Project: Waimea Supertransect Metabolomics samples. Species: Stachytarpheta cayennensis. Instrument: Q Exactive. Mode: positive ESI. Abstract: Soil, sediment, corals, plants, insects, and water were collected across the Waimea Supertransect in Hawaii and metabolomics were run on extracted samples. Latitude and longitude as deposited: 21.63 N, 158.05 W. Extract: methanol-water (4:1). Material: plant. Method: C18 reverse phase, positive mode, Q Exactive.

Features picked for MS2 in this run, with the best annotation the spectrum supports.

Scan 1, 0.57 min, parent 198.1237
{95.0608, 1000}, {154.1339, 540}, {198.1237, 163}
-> Composition C9H16N3O2+; not identified further. (p = 0.98).
Ranked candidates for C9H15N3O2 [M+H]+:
- Hercynine, C[N+](C)(C)C(Cc1cnc[nH]1)C(=O)[O-]: 0.36
- CC(CC(=O)O)NCCc1c[nH]cn1: 0.03
- not listed: 0.61
Assigned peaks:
- 198.1237 precursor
- 154.1339 C8H16N3+ loss of CO2
- 95.0608 C5H7N2+ loss of C4H9NO2

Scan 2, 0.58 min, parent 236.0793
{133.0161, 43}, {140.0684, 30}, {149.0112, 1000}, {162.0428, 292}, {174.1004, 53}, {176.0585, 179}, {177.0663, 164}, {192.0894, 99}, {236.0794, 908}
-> Composition C9H15KN3O2+; not identified further. This ion alone may not settle the call. (p = 0.92).
Assigned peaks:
- 236.0794 precursor
- 192.0894 C8H15KN3+ loss of CO2
- 176.0585 C7H11KN3+ loss of C2H4O2
- 162.0428 C6H9KN3+ loss of C3H6O2
- 149.0112 C5H6KN2O+ loss of C4H9NO
- 133.0161 C5H6KN2+ loss of C4H9NO2

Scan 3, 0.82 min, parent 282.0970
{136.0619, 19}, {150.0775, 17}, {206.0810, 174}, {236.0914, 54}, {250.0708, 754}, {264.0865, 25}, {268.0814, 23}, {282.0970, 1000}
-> Ion formula probably C13H16NO6+. (p = 0.79).
Assigned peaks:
- 282.0970 precursor
- 250.0708 C12H12NO5+ loss of CH4O
- 236.0914 C12H14NO4+ loss of CH2O2
- 206.0810 C11H12NO3+ loss of C2H4O3

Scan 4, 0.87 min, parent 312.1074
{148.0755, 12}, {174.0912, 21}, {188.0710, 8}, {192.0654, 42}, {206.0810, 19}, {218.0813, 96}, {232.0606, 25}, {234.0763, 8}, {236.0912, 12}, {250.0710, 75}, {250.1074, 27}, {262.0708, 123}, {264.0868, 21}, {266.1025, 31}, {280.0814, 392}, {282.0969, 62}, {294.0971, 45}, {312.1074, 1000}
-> Ion formula probably C14H18NO7+. (p = 0.75).
Assigned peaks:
- 312.1074 precursor
- 294.0971 C14H16NO6+ loss of H2O
- 282.0969 C13H16NO6+ loss of CH2O
- 280.0814 C13H14NO6+ loss of CH4O
- 266.1025 C13H16NO5+ loss of CH2O2
- 264.0868 C13H14NO5+ loss of CH4O2
- 262.0708 C13H12NO5+ loss of CH6O2
- 250.1074 C13H16NO4+ loss of CH2O3
- 250.0710 C12H12NO5+ loss of C2H6O2
- 232.0606 C12H10NO4+ loss of C2H8O3
- 218.0813 C12H12NO3+ loss of C2H6O4
- 206.0810 C11H12NO3+ loss of C3H6O4
- 192.0654 C10H10NO3+ loss of C4H8O4
- 174.0912 C11H12NO+ loss of C3H6O6

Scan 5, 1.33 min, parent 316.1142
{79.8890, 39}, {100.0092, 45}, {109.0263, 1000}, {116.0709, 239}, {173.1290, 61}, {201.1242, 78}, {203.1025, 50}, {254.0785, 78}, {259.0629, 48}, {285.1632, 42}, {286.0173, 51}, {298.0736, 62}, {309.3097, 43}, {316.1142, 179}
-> Composition C15H19NNaO5+; not identified further. This ion alone may not settle the call. (p = 0.92).
Assigned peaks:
- 316.1142 precursor
- 254.0785 C13H13NNaO3+ loss of C2H6O2
- 116.0709 C5H10NO2+
- 109.0263 C4H6NaO2+

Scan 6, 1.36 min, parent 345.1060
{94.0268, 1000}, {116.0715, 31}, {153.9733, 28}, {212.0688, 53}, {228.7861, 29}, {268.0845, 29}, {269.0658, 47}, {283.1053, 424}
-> Composition C15H18N2NaO6+; not identified further. Likely class: Carboxylic acids and derivatives. This ion alone may not settle the call. (p = 0.95).
Assigned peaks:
- 283.1053 C14H16N2NaO3+ loss of CH2O3
- 212.0688 C11H11NNaO2+ loss of C4H7NO4
- 94.0268 C3H5NNaO+

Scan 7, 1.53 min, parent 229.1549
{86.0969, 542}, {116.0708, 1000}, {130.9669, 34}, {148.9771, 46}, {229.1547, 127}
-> C11H21N2O3+; most likely C11H20N2O3 as [M+H]+. No structure assigned. Likely class: Carboxylic acids and derivatives. (p = 1.00).
Ranked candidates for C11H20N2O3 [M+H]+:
- H-Ile-Pro-OH, CCC(C)C(N)C(=O)N1CCCC1C(=O)O: 0.18
- Leucylproline, CC(C)CC(N)C(=O)N1CCCC1C(=O)O: 0.14
- not listed: 0.68
Assigned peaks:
- 229.1547 precursor
- 116.0708 C5H10NO2+ loss of C6H11NO
- 86.0969 C5H12N+ loss of C6H9NO3

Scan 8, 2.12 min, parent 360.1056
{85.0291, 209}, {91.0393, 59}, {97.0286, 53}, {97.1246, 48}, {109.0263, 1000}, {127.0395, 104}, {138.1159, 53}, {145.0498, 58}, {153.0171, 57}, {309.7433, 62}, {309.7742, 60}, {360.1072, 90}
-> Composition C16H19NNaO7+; not identified further. This ion alone may not settle the call. (p = 0.98).
Assigned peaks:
- 360.1072 precursor
- 153.0171 C5H6NaO4+
- 145.0498 C6H9O4+
- 127.0395 C6H7O3+
- 109.0263 C4H6NaO2+
- 97.0286 C5H5O2+
- 91.0393 C3H7O3+
- 85.0291 C4H5O2+
